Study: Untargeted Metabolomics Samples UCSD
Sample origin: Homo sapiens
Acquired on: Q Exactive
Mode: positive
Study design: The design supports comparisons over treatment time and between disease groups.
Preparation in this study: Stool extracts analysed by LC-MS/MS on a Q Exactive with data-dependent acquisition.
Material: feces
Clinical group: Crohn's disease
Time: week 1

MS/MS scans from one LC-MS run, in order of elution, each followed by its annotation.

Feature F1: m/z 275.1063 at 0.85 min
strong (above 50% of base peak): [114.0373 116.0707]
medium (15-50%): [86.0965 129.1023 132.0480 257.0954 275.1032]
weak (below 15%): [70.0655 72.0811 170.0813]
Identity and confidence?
Likely formula C11H18N2O4S ([M+H]+, ion C11H19N2O4S+). (p = 0.75).
Peak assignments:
  70.0655 C4H8N+
  72.0811 C4H10N+
  86.0965 C5H12N+
  114.0373 C5H8NS+
  116.0707 C5H10NO2+
  129.1023 C6H13N2O+
  132.0480 C5H10NOS+
  170.0813 C8H12NO3+
  257.0954 C11H17N2O3S+
  275.1032 precursor

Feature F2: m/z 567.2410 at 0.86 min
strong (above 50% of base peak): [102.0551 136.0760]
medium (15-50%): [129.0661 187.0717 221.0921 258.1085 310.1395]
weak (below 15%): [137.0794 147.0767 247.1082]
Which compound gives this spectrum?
Likely formula C24H34N6O10 ([M+H]+, ion C24H35N6O10+). Class: Polypeptides. (p = 0.99).
Peak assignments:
  102.0551 C4H8NO2+
  129.0661 C5H9N2O2+
  136.0760 C8H10NO+
  147.0767 C5H11N2O3+
  187.0717 C7H11N2O4+
  221.0921 C11H13N2O3+
  247.1082 C13H15N2O3+
  258.1085 C10H16N3O5+
  310.1395 C14H20N3O5+

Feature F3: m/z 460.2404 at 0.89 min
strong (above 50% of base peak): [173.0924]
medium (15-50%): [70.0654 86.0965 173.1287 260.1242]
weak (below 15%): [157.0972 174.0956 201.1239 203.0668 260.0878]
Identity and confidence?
Likely formula C19H33N5O8 ([M+H]+, ion C19H34N5O8+). (p = 0.96).
Peak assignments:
  70.0654 C4H8N+
  86.0965 C5H12N+
  157.0972 C7H13N2O2+
  173.0924 C7H13N2O3+
  173.1287 C8H17N2O2+
  201.1239 C9H17N2O3+
  203.0668 C7H11N2O5+
  260.0878 C9H14N3O6+
  260.1242 C10H18N3O5+

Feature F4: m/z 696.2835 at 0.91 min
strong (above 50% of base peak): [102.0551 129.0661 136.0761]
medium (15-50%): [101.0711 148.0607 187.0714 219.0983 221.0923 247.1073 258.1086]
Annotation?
Likely formula C29H41N7O13 ([M+H]+, ion C29H42N7O13+). (p = 0.98).
Peak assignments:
  101.0711 C4H9N2O+
  102.0551 C4H8NO2+
  129.0661 C5H9N2O2+
  136.0761 C8H10NO+
  148.0607 C5H10NO4+
  187.0714 C7H11N2O4+
  221.0923 C11H13N2O3+
  247.1073 C13H15N2O3+
  258.1086 C10H16N3O5+

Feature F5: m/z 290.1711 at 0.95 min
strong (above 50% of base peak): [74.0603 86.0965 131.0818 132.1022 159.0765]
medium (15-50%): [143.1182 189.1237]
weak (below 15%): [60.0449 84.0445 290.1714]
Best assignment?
Likely formula C12H23N3O5 ([M+H]+, ion C12H24N3O5+). Class: Carboxylic acids and derivatives. (p = 0.99).
Candidates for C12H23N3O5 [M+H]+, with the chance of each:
  Thr-Gly-Leu, CC(C)CC(NC(=O)CNC(=O)C(N)C(C)O)C(=O)O (0.29)
  Thr-Gly-Ile, CCC(C)C(NC(=O)CNC(=O)C(N)C(C)O)C(=O)O (0.13)
  something else (0.58)
Peak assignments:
  60.0449 C2H6NO+
  74.0603 C3H8NO+
  84.0445 C4H6NO+
  86.0965 C5H12N+
  131.0818 C5H11N2O2+
  132.1022 C6H14NO2+
  143.1182 C7H15N2O+
  159.0765 C6H11N2O3+
  189.1237 C8H17N2O3+
  290.1714 precursor
